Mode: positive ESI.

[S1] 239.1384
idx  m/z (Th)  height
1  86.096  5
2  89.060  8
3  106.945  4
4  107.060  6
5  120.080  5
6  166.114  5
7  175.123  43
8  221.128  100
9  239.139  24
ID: Likely formula C12H18N2O3 ([M+H]+, ion C12H19N2O3+). It comes off at 2.0 min.
Annotated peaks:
- 86.096 C5H12N+
- 107.060 C6H7N2+
- 120.080 C8H10N+
- 175.123 C11H15N2+ (CH2O2 + H2O lost)
- 221.128 C12H17N2O2+ (H2O lost)
- 239.139 C12H19N2O3+ precursor

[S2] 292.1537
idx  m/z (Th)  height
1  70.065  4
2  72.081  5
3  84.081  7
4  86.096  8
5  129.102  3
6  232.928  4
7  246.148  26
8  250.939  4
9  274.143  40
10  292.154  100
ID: Tentative composition C16H22NO4+. It comes off at 2.1 min.
Annotated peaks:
- 70.065 C4H8N+
- 72.081 C4H10N+
- 84.081 C5H10N+
- 86.096 C5H12N+
- 246.148 C15H20NO2+ (CH2O2 lost)
- 274.143 C16H20NO3+ (H2O lost)
- 292.154 C16H22NO4+ precursor

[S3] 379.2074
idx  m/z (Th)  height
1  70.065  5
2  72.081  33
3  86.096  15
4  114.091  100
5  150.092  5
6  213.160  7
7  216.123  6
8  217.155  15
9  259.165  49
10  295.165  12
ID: Likely formula C16H30N2O8 ([M+H]+, ion C16H31N2O8+). Likely class: Carboxylic acids and derivatives. It comes off at 2.1 min.
Annotated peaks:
- 70.065 C4H8N+
- 72.081 C4H10N+
- 86.096 C5H12N+
- 114.091 C6H12NO+
- 150.092 C9H12NO+
- 213.160 C11H21N2O2+
- 216.123 C10H18NO4+
- 217.155 C10H21N2O3+
- 259.165 C12H23N2O4+
- 295.165 C15H23N2O4+ (CH8O4 lost)

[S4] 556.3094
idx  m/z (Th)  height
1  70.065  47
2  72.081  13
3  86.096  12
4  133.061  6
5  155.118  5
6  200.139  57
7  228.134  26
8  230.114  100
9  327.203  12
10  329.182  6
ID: Likely formula C24H41N7O8 ([M+H]+, ion C24H42N7O8+). It comes off at 2.2 min.
Structure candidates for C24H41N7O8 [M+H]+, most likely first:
- CCC(C)C(NC(=O)C(N)CC(N)=O)C(=O)NC(C(=O)N1CCCC1C(=O)NC(CC(N)=O)C(=O)O)C(C)C (in silico), p=0.12
- CC(C)CC(NC(=O)C(N)CC(N)=O)C(=O)NC(C(=O)N1CCCC1C(=O)NC(CC(N)=O)C(=O)O)C(C)C (in silico), p=0.03
- other, p=0.85
Annotated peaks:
- 70.065 C4H8N+
- 72.081 C4H10N+
- 86.096 C5H12N+
- 133.061 C4H9N2O3+
- 155.118 C8H15N2O+
- 200.139 C9H18N3O2+
- 228.134 C10H18N3O3+
- 230.114 C9H16N3O4+
- 329.182 C14H25N4O5+

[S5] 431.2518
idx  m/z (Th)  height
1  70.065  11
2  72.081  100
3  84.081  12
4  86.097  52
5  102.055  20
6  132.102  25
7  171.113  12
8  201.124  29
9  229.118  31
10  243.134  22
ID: Likely formula C19H34N4O7 ([M+H]+, ion C19H35N4O7+). It comes off at 2.2 min.
Annotated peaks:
- 70.065 C4H8N+
- 72.081 C4H10N+
- 84.081 C5H10N+
- 86.097 C5H12N+
- 102.055 C4H8NO2+
- 132.102 C6H14NO2+
- 171.113 C8H15N2O2+
- 201.124 C9H17N2O3+
- 229.118 C10H17N2O4+
- 243.134 C11H19N2O4+

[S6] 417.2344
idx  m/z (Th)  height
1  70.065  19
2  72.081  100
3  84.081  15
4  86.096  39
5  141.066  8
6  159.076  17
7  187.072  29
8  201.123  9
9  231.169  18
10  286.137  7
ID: Likely formula C18H32N4O7 ([M+H]+, ion C18H33N4O7+). It comes off at 2.2 min.
Annotated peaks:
- 70.065 C4H8N+
- 72.081 C4H10N+
- 84.081 C5H10N+
- 86.096 C5H12N+
- 141.066 C6H9N2O2+
- 159.076 C6H11N2O3+
- 187.072 C7H11N2O4+
- 201.123 C9H17N2O3+

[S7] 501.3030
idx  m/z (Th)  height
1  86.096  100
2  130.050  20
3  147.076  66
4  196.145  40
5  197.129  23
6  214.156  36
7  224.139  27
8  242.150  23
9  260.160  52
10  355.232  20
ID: Likely formula C22H40N6O7 ([M+H]+, ion C22H41N6O7+). Likely class: Polypeptides. It comes off at 2.2 min.
Structure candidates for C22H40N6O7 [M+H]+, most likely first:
- CC(C)CC(NC(=O)C(N)CCC(N)=O)C(=O)NC(CC(C)C)C(=O)NC(CCC(N)=O)C(=O)O (in silico), p=0.11
- CCC(C)C(NC(=O)C(N)CCC(N)=O)C(=O)NC(CC(C)C)C(=O)NC(CCC(N)=O)C(=O)O (in silico), p=0.04
- other, p=0.85
Annotated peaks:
- 86.096 C5H12N+
- 130.050 C5H8NO3+
- 147.076 C5H11N2O3+
- 196.145 C10H18N3O+
- 197.129 C10H17N2O2+
- 224.139 C11H18N3O2+
- 242.150 C11H20N3O3+
- 260.160 C11H22N3O4+

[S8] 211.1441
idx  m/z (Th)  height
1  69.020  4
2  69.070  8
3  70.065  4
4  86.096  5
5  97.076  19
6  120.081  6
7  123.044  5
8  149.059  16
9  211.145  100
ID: Likely formula C11H18N2O2 ([M+H]+, ion C11H19N2O2+). Likely class: Carboxylic acids and derivatives. It comes off at 2.2 min.
Annotated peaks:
- 69.070 C5H9+
- 70.065 C4H8N+
- 86.096 C5H12N+
- 97.076 C5H9N2+
- 120.081 C8H10N+ (C3H9NO2 lost)
- 123.044 C7H7O2+ (C4H12N2 lost)
- 211.145 C11H19N2O2+ precursor

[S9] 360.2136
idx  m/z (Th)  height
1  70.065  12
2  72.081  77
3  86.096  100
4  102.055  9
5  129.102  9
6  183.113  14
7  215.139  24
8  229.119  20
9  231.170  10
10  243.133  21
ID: Likely formula C16H29N3O6 ([M+H]+, ion C16H30N3O6+). It comes off at 2.2 min.
Structure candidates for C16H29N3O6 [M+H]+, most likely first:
- Ile-Glu-Val, CCC(C)C(N)C(=O)NC(CCC(=O)O)C(=O)NC(C(=O)O)C(C)C, p=0.43
- Leu-Glu-Val, CC(C)CC(N)C(=O)NC(CCC(=O)O)C(=O)NC(C(=O)O)C(C)C, p=0.09
- other, p=0.48
Annotated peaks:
- 70.065 C4H8N+
- 72.081 C4H10N+
- 86.096 C5H12N+
- 102.055 C4H8NO2+
- 129.102 C6H13N2O+
- 183.113 C9H15N2O2+
- 215.139 C10H19N2O3+
- 229.119 C10H17N2O4+
- 231.170 C11H23N2O3+
- 243.133 C11H19N2O4+

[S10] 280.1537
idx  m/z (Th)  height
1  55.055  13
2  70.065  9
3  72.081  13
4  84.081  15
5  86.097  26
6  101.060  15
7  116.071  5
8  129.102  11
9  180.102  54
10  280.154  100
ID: The ion is C15H22NO4+. It comes off at 2.2 min.
Annotated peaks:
- 55.055 C4H7+
- 70.065 C4H8N+
- 72.081 C4H10N+
- 84.081 C5H10N+
- 86.097 C5H12N+
- 101.060 C5H9O2+
- 116.071 C5H10NO2+
- 180.102 C10H14NO2+
- 280.154 C15H22NO4+ precursor

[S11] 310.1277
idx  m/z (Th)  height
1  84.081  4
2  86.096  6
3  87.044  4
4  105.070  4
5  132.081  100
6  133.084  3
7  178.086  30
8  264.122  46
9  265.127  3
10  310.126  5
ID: Formula only (level 4): C15H19NO6, [M+H]+. It comes off at 2.2 min.
Annotated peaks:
- 84.081 C5H10N+
- 86.096 C5H12N+
- 132.081 C9H10N+
- 178.086 C10H12NO2+
- 264.122 C14H18NO4+ (CH2O2 lost)
- 310.126 C15H20NO6+ precursor

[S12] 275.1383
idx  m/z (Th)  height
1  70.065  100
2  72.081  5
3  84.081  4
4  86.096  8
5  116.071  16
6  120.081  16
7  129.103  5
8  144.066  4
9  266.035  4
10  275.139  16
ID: Tentative composition C15H19N2O3+. It comes off at 2.2 min.
Structure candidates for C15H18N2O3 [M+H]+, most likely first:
- O=C(O)C1Cc2ccccc2CN1C(=O)C1CCCN1, p=0.09
- O=C(NC1(C(=O)O)Cc2ccccc2C1)C1CCCN1 (in silico), p=0.04
- other, p=0.87
Annotated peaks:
- 70.065 C4H8N+
- 72.081 C4H10N+
- 84.081 C5H10N+
- 86.096 C5H12N+
- 116.071 C5H10NO2+
- 120.081 C8H10N+
- 129.103 C6H13N2O+
- 144.066 C6H10NO3+
- 275.139 C15H19N2O3+ precursor

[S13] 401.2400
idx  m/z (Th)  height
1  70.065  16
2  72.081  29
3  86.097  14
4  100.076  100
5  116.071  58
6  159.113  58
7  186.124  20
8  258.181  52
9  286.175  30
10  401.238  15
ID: Likely formula C18H32N4O6 ([M+H]+, ion C18H33N4O6+). Likely class: Carboxylic acids and derivatives. It comes off at 2.3 min.
Annotated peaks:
- 70.065 C4H8N+
- 72.081 C4H10N+
- 86.097 C5H12N+
- 100.076 C5H10NO+
- 116.071 C5H10NO2+
- 159.113 C7H15N2O2+
- 186.124 C8H16N3O2+
- 258.181 C12H24N3O3+
- 286.175 C13H24N3O4+
- 401.238 C18H33N4O6+ precursor

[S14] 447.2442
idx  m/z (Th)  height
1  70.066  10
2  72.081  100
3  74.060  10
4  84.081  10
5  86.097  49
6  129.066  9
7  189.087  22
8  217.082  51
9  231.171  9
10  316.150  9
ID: Likely formula C19H34N4O8 ([M+H]+, ion C19H35N4O8+). It comes off at 2.3 min.
Annotated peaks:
- 70.066 C4H8N+
- 72.081 C4H10N+
- 74.060 C3H8NO+
- 84.081 C5H10N+
- 86.097 C5H12N+
- 129.066 C5H9N2O2+
- 189.087 C7H13N2O4+
- 217.082 C8H13N2O5+
- 231.171 C11H23N2O3+
- 316.150 C13H22N3O6+

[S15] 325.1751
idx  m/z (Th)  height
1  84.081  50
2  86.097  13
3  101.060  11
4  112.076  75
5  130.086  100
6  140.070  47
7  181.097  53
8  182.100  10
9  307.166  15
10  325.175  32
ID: Tentative composition C16H25N2O5+. It comes off at 2.4 min.
Annotated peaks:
- 84.081 C5H10N+
- 86.097 C5H12N+
- 101.060 C5H9O2+
- 112.076 C6H10NO+
- 130.086 C6H12NO2+
- 140.070 C7H10NO2+
- 181.097 C9H13N2O2+
- 307.166 C16H23N2O4+ (H2O lost)
- 325.175 C16H25N2O5+ precursor

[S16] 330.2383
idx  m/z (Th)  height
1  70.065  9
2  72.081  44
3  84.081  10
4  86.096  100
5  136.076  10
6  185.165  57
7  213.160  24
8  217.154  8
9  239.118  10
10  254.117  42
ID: Likely formula C16H31N3O4 ([M+H]+, ion C16H32N3O4+). It comes off at 2.4 min.
Annotated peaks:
- 70.065 C4H8N+
- 72.081 C4H10N+
- 84.081 C5H10N+
- 86.096 C5H12N+
- 136.076 C8H10NO+
- 185.165 C10H21N2O+
- 213.160 C11H21N2O2+
- 217.154 C10H21N2O3+

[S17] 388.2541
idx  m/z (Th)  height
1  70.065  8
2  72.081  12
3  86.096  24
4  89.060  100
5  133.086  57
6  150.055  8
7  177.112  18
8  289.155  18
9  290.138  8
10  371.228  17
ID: The ion is C16H38NO9+. Likely class: Organooxygen compounds. It comes off at 2.4 min.
Annotated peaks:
- 89.060 C4H9O2+
- 133.086 C6H13O3+
- 150.055 C8H8NO2+
- 177.112 C8H17O4+
- 371.228 C16H35O9+ (NH3 lost)

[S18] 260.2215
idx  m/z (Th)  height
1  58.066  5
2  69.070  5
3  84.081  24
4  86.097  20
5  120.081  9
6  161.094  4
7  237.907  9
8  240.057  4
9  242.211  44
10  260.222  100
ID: The ion is C14H30NO3+. It comes off at 2.5 min.
Annotated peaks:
- 58.066 C3H8N+
- 69.070 C5H9+
- 84.081 C5H10N+
- 86.097 C5H12N+
- 120.081 C8H10N+
- 242.211 C14H28NO2+ (H2O lost)
- 260.222 C14H30NO3+ precursor

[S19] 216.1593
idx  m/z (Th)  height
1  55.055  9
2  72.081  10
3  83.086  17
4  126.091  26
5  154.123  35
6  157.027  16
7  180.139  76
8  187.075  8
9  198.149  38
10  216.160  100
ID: The ion is C11H22NO3+. It comes off at 2.6 min.
Annotated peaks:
- 55.055 C4H7+
- 72.081 C4H10N+
- 83.086 C6H11+
- 126.091 C7H12NO+ (C4H10O2 lost)
- 154.123 C9H16NO+ (C2H6O2 lost)
- 180.139 C11H18NO+ (2 H2O lost)
- 198.149 C11H20NO2+ (H2O lost)
- 216.160 C11H22NO3+ precursor

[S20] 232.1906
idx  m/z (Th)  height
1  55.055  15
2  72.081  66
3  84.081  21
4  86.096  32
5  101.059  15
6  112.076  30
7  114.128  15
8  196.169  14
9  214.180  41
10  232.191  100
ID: Likely formula C12H25NO3 ([M+H]+, ion C12H26NO3+). It comes off at 2.6 min.
Annotated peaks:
- 55.055 C4H7+
- 72.081 C4H10N+
- 84.081 C5H10N+
- 86.096 C5H12N+
- 101.059 C5H9O2+
- 112.076 C6H10NO+
- 114.128 C7H16N+
- 196.169 C12H22NO+ (2 H2O lost)
- 214.180 C12H24NO2+ (H2O lost)
- 232.191 C12H26NO3+ precursor

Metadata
Organism: Rattus norvegicus
Acquired on: maXis
Material: feces
Method: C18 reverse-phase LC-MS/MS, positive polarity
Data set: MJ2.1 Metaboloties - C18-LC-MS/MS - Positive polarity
